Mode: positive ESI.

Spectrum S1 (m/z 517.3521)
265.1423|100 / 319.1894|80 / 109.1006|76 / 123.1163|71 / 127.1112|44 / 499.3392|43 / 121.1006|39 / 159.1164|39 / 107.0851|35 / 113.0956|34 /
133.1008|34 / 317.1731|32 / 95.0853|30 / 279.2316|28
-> The ion is C31H49O6+. Estimated probability 1.00. Retention time: 10.7 min.
Peak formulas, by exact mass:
m/z 95.0853 C7H11+
m/z 107.0851 C8H11+
m/z 109.1006 C8H13+
m/z 113.0956 C7H13O+
m/z 121.1006 C9H13+
m/z 123.1163 C9H15+
m/z 127.1112 C8H15O+
m/z 133.1008 C10H13+
m/z 159.1164 C12H15+
m/z 265.1423 C15H21O4+
m/z 279.2316 C18H31O2+
m/z 317.1731 C19H25O4+
m/z 319.1894 C19H27O4+
m/z 499.3392 C31H47O5+

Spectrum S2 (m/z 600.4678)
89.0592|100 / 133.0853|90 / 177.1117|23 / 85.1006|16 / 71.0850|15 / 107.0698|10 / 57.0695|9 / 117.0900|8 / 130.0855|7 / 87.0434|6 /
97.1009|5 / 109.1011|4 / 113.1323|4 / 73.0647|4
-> The ion is C30H66NO10+. Likely class: Organooxygen compounds. Estimated probability 1.00. Retention time: 10.2 min.
Peak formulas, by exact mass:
m/z 57.0695 C4H9+
m/z 71.0850 C5H11+
m/z 85.1006 C6H13+
m/z 87.0434 C4H7O2+
m/z 89.0592 C4H9O2+
m/z 97.1009 C7H13+
m/z 107.0698 C4H11O3+
m/z 109.1011 C8H13+
m/z 117.0900 C6H13O2+
m/z 133.0853 C6H13O3+
m/z 177.1117 C8H17O4+

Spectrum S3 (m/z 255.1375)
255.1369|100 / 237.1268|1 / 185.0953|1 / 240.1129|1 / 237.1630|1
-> Likely formula C17H18O2 ([M+H]+, ion C17H19O2+). Estimated probability 0.91. Retention time: 9.8 min.
Chance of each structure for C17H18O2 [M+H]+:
6-hydroxy-1,1,7-trimethyl-3,4-dihydrophenanthren-2-one, Cc1cc2ccc3c(c2cc1O)CCC(=O)C3(C)C 13%
other 87%
Peak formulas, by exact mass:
m/z 185.0953 C13H13O+
m/z 237.1268 C17H17O+
m/z 240.1129 C16H16O2+•
m/z 255.1369 C17H19O2+ (precursor)

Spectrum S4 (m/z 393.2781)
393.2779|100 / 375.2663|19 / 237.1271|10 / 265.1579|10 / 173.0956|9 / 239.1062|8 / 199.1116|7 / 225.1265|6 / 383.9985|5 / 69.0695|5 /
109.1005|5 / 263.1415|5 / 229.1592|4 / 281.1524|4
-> The ion is C27H37O2+. Estimated probability 0.97. Retention time: 10.5 min.
Peak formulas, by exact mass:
m/z 69.0695 C5H9+
m/z 109.1005 C8H13+
m/z 173.0956 C12H13O+
m/z 199.1116 C14H15O+
m/z 225.1265 C16H17O+
m/z 237.1271 C17H17O+
m/z 239.1062 C16H15O2+
m/z 263.1415 C19H19O+
m/z 265.1579 C19H21O+
m/z 281.1524 C19H21O2+
m/z 375.2663 C27H35O+
m/z 393.2779 C27H37O2+ (precursor)

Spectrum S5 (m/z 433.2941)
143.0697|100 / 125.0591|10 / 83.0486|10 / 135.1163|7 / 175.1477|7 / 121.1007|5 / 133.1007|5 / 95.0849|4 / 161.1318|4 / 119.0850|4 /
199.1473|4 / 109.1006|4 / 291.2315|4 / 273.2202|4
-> The ion is C26H41O5+. Estimated probability 1.00. Retention time: 10.1 min.
Peak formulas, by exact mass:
m/z 83.0486 C5H7O+
m/z 95.0849 C7H11+
m/z 119.0850 C9H11+
m/z 121.1007 C9H13+
m/z 125.0591 C7H9O2+
m/z 133.1007 C10H13+
m/z 135.1163 C10H15+
m/z 143.0697 C7H11O3+
m/z 161.1318 C12H17+
m/z 175.1477 C13H19+
m/z 199.1473 C15H19+

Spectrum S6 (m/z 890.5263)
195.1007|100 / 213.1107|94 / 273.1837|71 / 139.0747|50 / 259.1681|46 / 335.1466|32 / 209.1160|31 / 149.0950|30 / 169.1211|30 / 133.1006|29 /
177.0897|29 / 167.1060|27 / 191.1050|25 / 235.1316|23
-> Likely formula C48H72O14 ([M+NH4]+, ion C48H76NO14+). Estimated probability 0.91. Retention time: 10.9 min.
Peak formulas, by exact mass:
m/z 133.1006 C10H13+
m/z 139.0747 C8H11O2+
m/z 149.0950 C10H13O+
m/z 167.1060 C10H15O2+
m/z 169.1211 C10H17O2+
m/z 177.0897 C11H13O2+
m/z 191.1050 C12H15O2+
m/z 195.1007 C11H15O3+
m/z 209.1160 C12H17O3+
m/z 213.1107 C11H17O4+
m/z 235.1316 C14H19O3+
m/z 259.1681 C17H23O2+
m/z 273.1837 C18H25O2+
m/z 335.1466 C18H23O6+

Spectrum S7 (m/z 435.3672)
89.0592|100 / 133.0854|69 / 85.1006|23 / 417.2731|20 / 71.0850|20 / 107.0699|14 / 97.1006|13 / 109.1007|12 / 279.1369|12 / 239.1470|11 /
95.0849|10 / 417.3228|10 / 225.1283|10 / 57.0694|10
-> Likely formula C24H50O6 ([M+H]+, ion C24H51O6+). Likely class: Organooxygen compounds. Estimated probability 0.90. Retention time: 10.8 min.
Chance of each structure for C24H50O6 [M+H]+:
CCCCCCCCCCCCCCOCCOCCOCCOCCOCCO 53%
other 47%
Peak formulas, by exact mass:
m/z 57.0694 C4H9+
m/z 71.0850 C5H11+
m/z 85.1006 C6H13+
m/z 95.0849 C7H11+
m/z 97.1006 C7H13+
m/z 107.0699 C4H11O3+
m/z 109.1007 C8H13+
m/z 239.1470 C10H23O6+

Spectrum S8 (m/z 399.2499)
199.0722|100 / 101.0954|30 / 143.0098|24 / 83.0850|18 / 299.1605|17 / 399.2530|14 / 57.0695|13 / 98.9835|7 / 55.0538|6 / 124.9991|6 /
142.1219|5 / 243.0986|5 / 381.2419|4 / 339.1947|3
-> [M+H]+ of Tri(butoxyethyl)phosphate (C18H39O7P); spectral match. CCCCOCCOP(=O)(OCCOCCCC)OCCOCCCC. Belongs to Organic acids and derivatives / Organic phosphoric acids and derivatives. Retention time: 9.7 min.
Peak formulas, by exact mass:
m/z 57.0695 C4H9+
m/z 83.0850 C6H11+
m/z 98.9835 H4O4P+
m/z 101.0954 C6H13O+
m/z 124.9991 C2H6O4P+
m/z 143.0098 C2H8O5P+
m/z 199.0722 C6H16O5P+
m/z 243.0986 C8H20O6P+
m/z 299.1605 C12H28O6P+
m/z 399.2530 C18H40O7P+ (precursor)

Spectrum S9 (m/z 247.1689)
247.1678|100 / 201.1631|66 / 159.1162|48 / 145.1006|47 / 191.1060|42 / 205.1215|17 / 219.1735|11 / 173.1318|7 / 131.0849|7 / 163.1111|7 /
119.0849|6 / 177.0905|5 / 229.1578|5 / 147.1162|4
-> The ion is C16H23O2+. Estimated probability 1.00. Retention time: 9.5 min.
Peak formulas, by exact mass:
m/z 119.0849 C9H11+
m/z 131.0849 C10H11+
m/z 145.1006 C11H13+
m/z 147.1162 C11H15+
m/z 159.1162 C12H15+
m/z 163.1111 C11H15O+
m/z 173.1318 C13H17+
m/z 177.0905 C11H13O2+
m/z 191.1060 C12H15O2+
m/z 201.1631 C15H21+
m/z 205.1215 C13H17O2+
m/z 219.1735 C15H23O+
m/z 229.1578 C16H21O+
m/z 247.1678 C16H23O2+ (precursor)

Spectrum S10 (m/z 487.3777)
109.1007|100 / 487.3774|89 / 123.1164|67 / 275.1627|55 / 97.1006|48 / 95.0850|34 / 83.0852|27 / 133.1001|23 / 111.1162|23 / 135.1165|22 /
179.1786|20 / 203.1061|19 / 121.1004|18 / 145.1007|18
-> The ion is C31H51O4+. Estimated probability 1.00. Retention time: 10.4 min.
Peak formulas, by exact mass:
m/z 83.0852 C6H11+
m/z 95.0850 C7H11+
m/z 97.1006 C7H13+
m/z 109.1007 C8H13+
m/z 111.1162 C8H15+
m/z 121.1004 C9H13+
m/z 123.1164 C9H15+
m/z 133.1001 C10H13+
m/z 135.1165 C10H15+
m/z 145.1007 C11H13+
m/z 179.1786 C13H23+
m/z 203.1061 C13H15O2+
m/z 275.1627 C17H23O3+
m/z 487.3774 C31H51O4+ (precursor)

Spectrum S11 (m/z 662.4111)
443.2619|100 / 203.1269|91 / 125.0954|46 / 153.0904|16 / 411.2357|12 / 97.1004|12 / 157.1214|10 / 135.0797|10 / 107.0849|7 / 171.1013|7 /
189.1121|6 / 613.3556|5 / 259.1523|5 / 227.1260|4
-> Likely formula C33H56O12 ([M+NH4]+, ion C33H60NO12+). Estimated probability 0.99. Retention time: 10.4 min.
Chance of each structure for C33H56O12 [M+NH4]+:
COC(=O)CCCCCCCC(=O)OCC(COC(=O)CCCCCCCC(=O)OC)OC(=O)CCCCCCCC(=O)OC (in silico) 17%
other 83%
Peak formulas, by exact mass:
m/z 97.1004 C7H13+
m/z 107.0849 C8H11+
m/z 125.0954 C8H13O+
m/z 135.0797 C9H11O+
m/z 153.0904 C9H13O2+
m/z 157.1214 C9H17O2+
m/z 171.1013 C9H15O3+
m/z 189.1121 C9H17O4+
m/z 203.1269 C10H19O4+
m/z 259.1523 C13H23O5+
m/z 411.2357 C22H35O7+
m/z 443.2619 C23H39O8+
m/z 613.3556 C32H53O11+

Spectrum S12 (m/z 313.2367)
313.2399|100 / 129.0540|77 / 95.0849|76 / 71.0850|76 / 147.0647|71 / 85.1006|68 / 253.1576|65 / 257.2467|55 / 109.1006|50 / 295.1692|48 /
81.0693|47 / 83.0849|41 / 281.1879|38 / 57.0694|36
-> The ion is C18H33O4+. Estimated probability 0.94. Retention time: 9.7 min.
Peak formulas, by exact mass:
m/z 57.0694 C4H9+
m/z 71.0850 C5H11+
m/z 81.0693 C6H9+
m/z 83.0849 C6H11+
m/z 85.1006 C6H13+
m/z 95.0849 C7H11+
m/z 109.1006 C8H13+
m/z 129.0540 C6H9O3+
m/z 147.0647 C6H11O4+
m/z 257.2467 C16H33O2+

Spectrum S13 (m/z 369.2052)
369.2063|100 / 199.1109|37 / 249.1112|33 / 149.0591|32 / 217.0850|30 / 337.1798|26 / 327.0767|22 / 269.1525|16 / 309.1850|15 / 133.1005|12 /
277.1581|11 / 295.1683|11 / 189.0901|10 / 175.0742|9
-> The ion is C23H29O4+. Estimated probability 0.97. Retention time: 10.1 min.
Peak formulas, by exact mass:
m/z 133.1005 C10H13+
m/z 149.0591 C9H9O2+
m/z 175.0742 C11H11O2+
m/z 189.0901 C12H13O2+
m/z 199.1109 C14H15O+
m/z 217.0850 C13H13O3+
m/z 249.1112 C14H17O4+
m/z 269.1525 C18H21O2+
m/z 277.1581 C20H21O+
m/z 295.1683 C20H23O2+
m/z 369.2063 C23H29O4+ (precursor)

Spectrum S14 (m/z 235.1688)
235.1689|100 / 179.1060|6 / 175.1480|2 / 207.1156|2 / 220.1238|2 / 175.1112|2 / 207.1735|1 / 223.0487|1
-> Likely formula C15H22O2 ([M+H]+, ion C15H23O2+). Estimated probability 0.92. Retention time: 9.5 min.
Peak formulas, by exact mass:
m/z 175.1112 C12H15O+
m/z 175.1480 C13H19+
m/z 179.1060 C11H15O2+
m/z 207.1735 C14H23O+
m/z 235.1689 C15H23O2+ (precursor)

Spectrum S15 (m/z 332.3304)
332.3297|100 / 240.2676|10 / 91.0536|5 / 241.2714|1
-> Benzyl-dimethyl-tetradecylammonium, CCCCCCCCCCCCCC[N+](C)(C)Cc1ccccc1 or a close isomer (C23H42N, [M]+). Likely class: Benzene and substituted derivatives. Estimated probability 0.97. Retention time: 9.4 min.
Chance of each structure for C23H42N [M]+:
Benzyl-dimethyl-tetradecylammonium, CCCCCCCCCCCCCC[N+](C)(C)Cc1ccccc1 97%
other 3%
Peak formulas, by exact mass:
m/z 91.0536 C7H7+
m/z 240.2676 C16H34N+
m/z 332.3297 C23H42N+ (precursor)

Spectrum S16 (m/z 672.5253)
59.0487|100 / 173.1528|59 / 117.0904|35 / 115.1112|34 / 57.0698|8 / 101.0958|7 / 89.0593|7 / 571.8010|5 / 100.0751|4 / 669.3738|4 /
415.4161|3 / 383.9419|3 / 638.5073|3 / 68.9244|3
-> Likely formula C34H70O11 ([M+NH4]+, ion C34H74NO11+). Likely class: Organooxygen compounds. Estimated probability 0.96. Retention time: 10.4 min.
Chance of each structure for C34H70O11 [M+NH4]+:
CCCCOC(C)COC(C)COC(C)COC(C)COC(C)COC(C)COC(C)COC(C)COC(C)COC(C)CO 20%
CCCCOCC(C)OCC(C)OCC(C)OCC(C)OCC(C)OCC(C)OCC(C)OCC(C)OCC(C)OCC(C)O (in silico) 18%
other 62%
Peak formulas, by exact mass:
m/z 57.0698 C4H9+
m/z 59.0487 C3H7O+
m/z 89.0593 C4H9O2+
m/z 101.0958 C6H13O+
m/z 115.1112 C7H15O+
m/z 117.0904 C6H13O2+
m/z 173.1528 C10H21O2+

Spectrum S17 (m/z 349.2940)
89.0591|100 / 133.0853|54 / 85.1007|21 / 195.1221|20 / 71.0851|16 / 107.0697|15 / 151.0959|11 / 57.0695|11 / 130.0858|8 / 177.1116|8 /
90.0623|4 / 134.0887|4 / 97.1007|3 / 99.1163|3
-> Likely formula C19H40O5 ([M+H]+, ion C19H41O5+). Likely class: Organooxygen compounds. Estimated probability 0.98. Retention time: 9.9 min.
Chance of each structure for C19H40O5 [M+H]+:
2-[2-[2-(2-undecoxyethoxy)ethoxy]ethoxy]ethanol, CCCCCCCCCCCOCCOCCOCCOCCO 30%
2-[2-[2-[2-(3-methyldecoxy)ethoxy]ethoxy]ethoxy]ethanol, CCCCCCCC(C)CCOCCOCCOCCOCCO 6%
2-[2-[2-[2-(2-methyldecoxy)ethoxy]ethoxy]ethoxy]ethanol, CCCCCCCCC(C)COCCOCCOCCOCCO 5%
2-[2-[2-[2-(9-methyldecoxy)ethoxy]ethoxy]ethoxy]ethanol, CC(C)CCCCCCCCOCCOCCOCCOCCO 4%
2-[2-[2-[2-(4-methyldecoxy)ethoxy]ethoxy]ethoxy]ethanol, CCCCCCC(C)CCCOCCOCCOCCOCCO 3%
other 52%
Peak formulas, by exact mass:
m/z 57.0695 C4H9+
m/z 71.0851 C5H11+
m/z 85.1007 C6H13+
m/z 107.0697 C4H11O3+
m/z 151.0959 C6H15O4+
m/z 195.1221 C8H19O5+

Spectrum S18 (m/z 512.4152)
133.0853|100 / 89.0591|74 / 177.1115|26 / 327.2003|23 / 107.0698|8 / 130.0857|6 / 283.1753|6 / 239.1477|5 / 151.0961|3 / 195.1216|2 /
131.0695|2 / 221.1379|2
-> Likely formula C26H54O8 ([M+NH4]+, ion C26H58NO8+). Likely class: Organooxygen compounds. Estimated probability 0.94. Retention time: 10.2 min.
Chance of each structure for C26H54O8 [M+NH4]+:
Dodecylheptaglycol, CCCCCCCCCCCCOCCOCCOCCOCCOCCOCCOCCO 30%
CCCCCCCCCCC(C)OCCOCCOCCOCCOCCOCCOCCO (in silico) 5%
other 65%
Peak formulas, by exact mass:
m/z 89.0591 C4H9O2+
m/z 107.0698 C4H11O3+
m/z 133.0853 C6H13O3+
m/z 177.1115 C8H17O4+
m/z 239.1477 C10H23O6+
m/z 327.2003 C14H31O8+

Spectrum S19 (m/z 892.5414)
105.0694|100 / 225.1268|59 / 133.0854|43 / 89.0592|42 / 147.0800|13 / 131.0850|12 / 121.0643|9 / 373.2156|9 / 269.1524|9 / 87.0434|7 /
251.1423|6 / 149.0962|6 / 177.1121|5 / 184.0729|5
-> Likely formula C48H74O14 ([M+NH4]+, ion C48H78NO14+). Likely class: Benzene and substituted derivatives. Estimated probability 0.93. Retention time: 9.7 min.
Chance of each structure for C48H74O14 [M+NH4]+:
CC(c1ccccc1)c1ccc(OCCOCCOCCOCCOCCOCCOCCOCCOCCOCCOCCOCCOCCO)c(C(C)c2ccccc2)c1 30%
other 70%
Peak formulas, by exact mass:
m/z 87.0434 C4H7O2+
m/z 105.0694 C8H9+
m/z 121.0643 C8H9O+
m/z 131.0850 C10H11+
m/z 147.0800 C10H11O+
m/z 149.0962 C10H13O+
m/z 225.1268 C16H17O+
m/z 251.1423 C18H19O+
m/z 269.1524 C18H21O2+
m/z 373.2156 C26H29O2+

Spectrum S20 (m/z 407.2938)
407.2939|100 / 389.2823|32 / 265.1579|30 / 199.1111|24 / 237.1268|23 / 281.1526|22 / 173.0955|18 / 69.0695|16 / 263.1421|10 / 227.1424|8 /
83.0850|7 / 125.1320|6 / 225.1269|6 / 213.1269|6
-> The ion is C28H39O2+. Estimated probability 0.97. Retention time: 10.7 min.
Peak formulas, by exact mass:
m/z 69.0695 C5H9+
m/z 83.0850 C6H11+
m/z 125.1320 C9H17+
m/z 173.0955 C12H13O+
m/z 199.1111 C14H15O+
m/z 213.1269 C15H17O+
m/z 225.1269 C16H17O+
m/z 227.1424 C16H19O+
m/z 237.1268 C17H17O+
m/z 263.1421 C19H19O+
m/z 265.1579 C19H21O+
m/z 281.1526 C19H21O2+
m/z 389.2823 C28H37O+
m/z 407.2939 C28H39O2+ (precursor)

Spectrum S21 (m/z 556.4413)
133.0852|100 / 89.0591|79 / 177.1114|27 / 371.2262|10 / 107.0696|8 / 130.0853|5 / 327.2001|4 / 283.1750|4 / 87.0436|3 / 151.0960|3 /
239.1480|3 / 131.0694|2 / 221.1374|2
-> The ion is C28H62NO9+. Likely class: Organooxygen compounds. Estimated probability 1.00. Retention time: 10.1 min.
Peak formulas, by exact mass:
m/z 89.0591 C4H9O2+
m/z 107.0696 C4H11O3+
m/z 133.0852 C6H13O3+
m/z 177.1114 C8H17O4+
m/z 327.2001 C14H31O8+
m/z 371.2262 C16H35O9+

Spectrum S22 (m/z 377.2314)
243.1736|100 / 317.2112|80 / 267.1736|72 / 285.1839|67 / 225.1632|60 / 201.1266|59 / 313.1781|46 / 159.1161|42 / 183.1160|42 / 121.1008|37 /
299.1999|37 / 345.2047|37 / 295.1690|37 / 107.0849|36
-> The ion is C22H33O5+. Estimated probability 1.00. Retention time: 9.8 min.
Peak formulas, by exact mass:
m/z 107.0849 C8H11+
m/z 121.1008 C9H13+
m/z 159.1161 C12H15+
m/z 183.1160 C14H15+
m/z 201.1266 C14H17O+
m/z 225.1632 C17H21+
m/z 243.1736 C17H23O+
m/z 267.1736 C19H23O+
m/z 285.1839 C19H25O2+
m/z 295.1690 C20H23O2+
m/z 299.1999 C20H27O2+
m/z 313.1781 C20H25O3+
m/z 345.2047 C21H29O4+

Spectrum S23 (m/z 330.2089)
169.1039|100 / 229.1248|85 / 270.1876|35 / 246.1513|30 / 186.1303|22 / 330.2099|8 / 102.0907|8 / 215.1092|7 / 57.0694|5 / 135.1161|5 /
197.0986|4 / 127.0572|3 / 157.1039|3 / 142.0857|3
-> Likely formula C17H31NO3S ([M+H]+, ion C17H32NO3S+). Likely class: Carboxylic acids and derivatives. Estimated probability 0.92. Retention time: 9.8 min.
Peak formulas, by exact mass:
m/z 57.0694 C4H9+
m/z 102.0907 C5H12NO+
m/z 135.1161 C10H15+
m/z 169.1039 C10H17S+
m/z 186.1303 C10H20NS+
m/z 215.1092 C11H19O2S+
m/z 229.1248 C12H21O2S+
m/z 246.1513 C12H24NO2S+
m/z 270.1876 C15H28NOS+
m/z 330.2099 C17H32NO3S+ (precursor)

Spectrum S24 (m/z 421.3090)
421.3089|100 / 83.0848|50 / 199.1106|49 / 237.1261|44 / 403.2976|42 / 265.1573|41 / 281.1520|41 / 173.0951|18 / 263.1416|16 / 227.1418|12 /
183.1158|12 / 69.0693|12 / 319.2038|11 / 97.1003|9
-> The ion is C29H41O2+. Estimated probability 0.94. Retention time: 10.9 min.
Peak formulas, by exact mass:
m/z 69.0693 C5H9+
m/z 83.0848 C6H11+
m/z 97.1003 C7H13+
m/z 173.0951 C12H13O+
m/z 183.1158 C14H15+
m/z 199.1106 C14H15O+
m/z 227.1418 C16H19O+
m/z 237.1261 C17H17O+
m/z 263.1416 C19H19O+
m/z 265.1573 C19H21O+
m/z 281.1520 C19H21O2+
m/z 319.2038 C23H27O+
m/z 403.2976 C29H39O+
m/z 421.3089 C29H41O2+ (precursor)

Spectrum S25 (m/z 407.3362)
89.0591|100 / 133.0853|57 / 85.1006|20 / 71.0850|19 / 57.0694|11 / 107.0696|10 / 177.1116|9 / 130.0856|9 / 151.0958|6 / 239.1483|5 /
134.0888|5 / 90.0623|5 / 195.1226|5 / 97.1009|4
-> C22H46O6, seen as [M+H]+. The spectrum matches Laureth-5, CCCCCCCCCCCCOCCOCCOCCOCCOCCO (MSI level 2). The spectrum does not place double bonds or branches. Compound class: Organooxygen compounds. Retention time: 10.3 min.
Peak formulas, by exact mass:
m/z 57.0694 C4H9+
m/z 71.0850 C5H11+
m/z 85.1006 C6H13+
m/z 97.1009 C7H13+
m/z 151.0958 C6H15O4+
m/z 195.1226 C8H19O5+
m/z 239.1483 C10H23O6+

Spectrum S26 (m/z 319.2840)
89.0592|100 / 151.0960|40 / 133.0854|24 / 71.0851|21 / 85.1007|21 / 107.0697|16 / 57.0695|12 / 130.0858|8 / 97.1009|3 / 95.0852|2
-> C18H38O4, seen as [M+H]+. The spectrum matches Triethylene Glycol Monododecyl Ether, CCCCCCCCCCCCOCCOCCOCCO (MSI level 2). Branching and double-bond position are not determined by this spectrum. Retention time: 10.3 min.
Peak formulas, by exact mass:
m/z 57.0695 C4H9+
m/z 71.0851 C5H11+
m/z 85.1007 C6H13+
m/z 97.1009 C7H13+
m/z 107.0697 C4H11O3+
m/z 151.0960 C6H15O4+

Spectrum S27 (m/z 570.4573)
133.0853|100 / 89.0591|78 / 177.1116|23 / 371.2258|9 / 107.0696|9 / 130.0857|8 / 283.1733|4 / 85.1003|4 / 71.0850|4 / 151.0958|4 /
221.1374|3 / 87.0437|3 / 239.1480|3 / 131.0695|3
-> Likely formula C29H60O9 ([M+NH4]+, ion C29H64NO9+). Likely class: Organooxygen compounds. Estimated probability 0.94. Retention time: 10.5 min.
Chance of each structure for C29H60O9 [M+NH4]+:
CCCCCCCCCCCC(C)OCCOCCOCCOCCOCCOCCOCCOCCO 26%
CCCCCCCCCCCCCOCCOCCOCCOCCOCCOCCOCCOCCO 14%
CCCCCCCCCCC(CC)OCCOCCOCCOCCOCCOCCOCCOCCO (in silico) 4%
CCCCCCC(CCCCCC)OCCOCCOCCOCCOCCOCCOCCOCCO (in silico) 3%
other 53%
Peak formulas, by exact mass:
m/z 71.0850 C5H11+
m/z 85.1003 C6H13+
m/z 89.0591 C4H9O2+
m/z 107.0696 C4H11O3+
m/z 133.0853 C6H13O3+
m/z 177.1116 C8H17O4+
m/z 283.1733 C12H27O7+
m/z 371.2258 C16H35O9+

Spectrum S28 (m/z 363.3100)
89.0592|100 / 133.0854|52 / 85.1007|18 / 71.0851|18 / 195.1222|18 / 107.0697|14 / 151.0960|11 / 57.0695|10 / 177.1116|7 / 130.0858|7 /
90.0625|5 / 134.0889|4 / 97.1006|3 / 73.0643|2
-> C20H42O5, [M+H]+: 3,6,9,12-Tetraoxatetracosan-1-ol or an isomer (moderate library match). C(CCCCCCC)CCCCOCCOCCOCCOCCO Chain isomers are possible. Retention time: 10.3 min.
Peak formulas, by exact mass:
m/z 57.0695 C4H9+
m/z 71.0851 C5H11+
m/z 73.0643 C4H9O+
m/z 85.1007 C6H13+
m/z 97.1006 C7H13+
m/z 107.0697 C4H11O3+
m/z 151.0960 C6H15O4+
m/z 195.1222 C8H19O5+

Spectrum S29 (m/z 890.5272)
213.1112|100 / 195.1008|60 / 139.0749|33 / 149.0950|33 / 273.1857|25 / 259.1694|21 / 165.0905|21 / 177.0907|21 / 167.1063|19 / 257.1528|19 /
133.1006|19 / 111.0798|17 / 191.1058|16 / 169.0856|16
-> Likely formula C48H72O14 ([M+NH4]+, ion C48H76NO14+). Estimated probability 0.93. Retention time: 10.4 min.
Peak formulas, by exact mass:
m/z 111.0798 C7H11O+
m/z 133.1006 C10H13+
m/z 139.0749 C8H11O2+
m/z 149.0950 C10H13O+
m/z 165.0905 C10H13O2+
m/z 167.1063 C10H15O2+
m/z 169.0856 C9H13O3+
m/z 177.0907 C11H13O2+
m/z 191.1058 C12H15O2+
m/z 195.1008 C11H15O3+
m/z 213.1112 C11H17O4+
m/z 257.1528 C17H21O2+

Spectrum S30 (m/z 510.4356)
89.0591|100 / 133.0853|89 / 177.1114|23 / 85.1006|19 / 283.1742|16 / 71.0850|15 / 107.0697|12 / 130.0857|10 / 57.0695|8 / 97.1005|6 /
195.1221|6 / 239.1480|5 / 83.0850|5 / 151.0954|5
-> Likely formula C27H56O7 ([M+NH4]+, ion C27H60NO7+). Likely class: Organooxygen compounds. Estimated probability 0.97. Retention time: 11.0 min.
Chance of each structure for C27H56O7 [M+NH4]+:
CCCCCCCCCCCCCCCOCCOCCOCCOCCOCCOCCO 50%
other 50%
Peak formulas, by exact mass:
m/z 57.0695 C4H9+
m/z 71.0850 C5H11+
m/z 83.0850 C6H11+
m/z 85.1006 C6H13+
m/z 97.1005 C7H13+
m/z 107.0697 C4H11O3+
m/z 151.0954 C6H15O4+
m/z 195.1221 C8H19O5+
m/z 239.1480 C10H23O6+
m/z 283.1742 C12H27O7+

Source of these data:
Source given for the study: environmental samples
MS platform: LTQ Orbitrap Elite
Method: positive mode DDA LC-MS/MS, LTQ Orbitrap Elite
Material: seawater dissolved organic matter
Extract: PPL solid-phase extraction
Setting: coastal pier, diel sampling
Dataset: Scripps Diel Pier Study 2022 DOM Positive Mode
